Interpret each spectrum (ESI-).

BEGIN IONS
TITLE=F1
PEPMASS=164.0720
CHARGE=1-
72.009 43 C2H2NO2- (loss of C7H8)
91.055 7 C7H7- (piece *Cc1ccccc1)
103.056 5 C8H7- (loss of CH3NO2)
147.045 100 C9H7O2- (loss of NH3)
164.072 71 C9H10NO2- precursor
END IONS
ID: Best structure, with high confidence: Phenylalanine, NC(Cc1ccccc1)C(=O)O (C9H11NO2, [M-H]-). Confidence 0.97. RT 297 s. Energy setting: 77.
Candidates for C9H11NO2 [M-H]-, with the chance of each: Phenylalanine, NC(Cc1ccccc1)C(=O)O: 0.97; other: 0.03

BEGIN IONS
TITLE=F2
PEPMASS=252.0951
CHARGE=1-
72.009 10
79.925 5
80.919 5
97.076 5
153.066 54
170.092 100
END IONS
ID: Unknown. RT 300 s. Energy setting: 77.

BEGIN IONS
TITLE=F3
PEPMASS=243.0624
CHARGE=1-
59.014 51 C2H3O2-
64.959 14
79.973 14
133.120 16
153.031 100 C6H5N2O3- (loss of C3H6O3)
153.045 14
END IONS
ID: Ion C9H11N2O6-, likely [M-H]- of C9H12N2O6; structure open. Confidence 0.93. RT 312 s. Energy setting: 77.
Candidates for C9H12N2O6 [M-H]-, with the chance of each: Pseudouridine, O=c1[nH]cc(C2OC(CO)C(O)C2O)c(=O)[nH]1: 0.15; 5-(3,4,5-trihydroxyoxan-2-yl)-1H-pyrimidine-2,4-dione, O=c1[nH]cc(C2OCC(O)C(O)C2O)c(=O)[nH]1: 0.14; O=C1C=NN(C2OC(CO)C(O)C2O)C(=O)C1: 0.03; other: 0.68

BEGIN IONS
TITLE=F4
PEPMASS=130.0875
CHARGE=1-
82.067 1 C5H8N- (loss of CH4O2)
84.082 1 C5H10N- (loss of CH2O2)
130.088 100 C6H12NO2- precursor
END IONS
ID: Ion formula C6H12NO2-; adduct and structure open. Likely class: Carboxylic acids and derivatives. Confidence 1.00. RT 313 s. Energy setting: 77.

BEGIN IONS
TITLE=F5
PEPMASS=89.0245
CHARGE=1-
43.019 41 C2H3O- (loss of CH2O2)
65.966 11
69.059 11
89.024 100 C3H5O3- precursor
END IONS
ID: Ion formula C3H5O3-; adduct and structure open. Confidence 1.00. RT 363 s. Energy setting: 77.

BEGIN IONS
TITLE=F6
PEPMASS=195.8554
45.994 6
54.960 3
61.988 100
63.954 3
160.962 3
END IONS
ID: Unassigned. RT 377 s. Energy setting: 77.

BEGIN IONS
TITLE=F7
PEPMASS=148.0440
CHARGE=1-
46.996 100 CH3S-
61.989 3
62.986 3
148.044 5 C5H10NO2S- precursor
END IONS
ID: Best structure, with high confidence: Methionine, CSCCC(N)C(=O)O (C5H11NO2S, [M-H]-). Likely class: Carboxylic acids and derivatives. Confidence 0.90. RT 378 s. Energy setting: 77.
Candidates for C5H11NO2S [M-H]-, with the chance of each: Methionine, CSCCC(N)C(=O)O: 0.90; other: 0.10

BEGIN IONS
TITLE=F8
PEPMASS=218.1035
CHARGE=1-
59.014 4 C2H3O2- acetate or sugar cross-ring ion
71.014 17 C3H3O2-
71.050 23 C4H7O- (piece *C(C)(C)CO)
88.040 100 C3H6NO2-
99.045 6 C5H7O2-
116.072 4 C5H10NO2-
146.082 71 C6H12NO3- (piece *NC(=O)C(O)C(C)(C)CO)
218.104 13 C9H16NO5- precursor
END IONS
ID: Putatively pantothenic acid (C9H17NO5, [M-H]-): CC(C)(CO)C(O)C(=O)NCCC(=O)O. Compound class: Organic oxygen compounds > Organooxygen compounds. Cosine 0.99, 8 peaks. RT 380 s. Energy setting: 77.

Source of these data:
Organism: Escherichia coli
Mass spectrometer: Thermo Orbitrap Exploris 240
Material: bacterial cell pellet
Time: 4 h
Dose: 4x MIC
Strain: clinical isolate
Project: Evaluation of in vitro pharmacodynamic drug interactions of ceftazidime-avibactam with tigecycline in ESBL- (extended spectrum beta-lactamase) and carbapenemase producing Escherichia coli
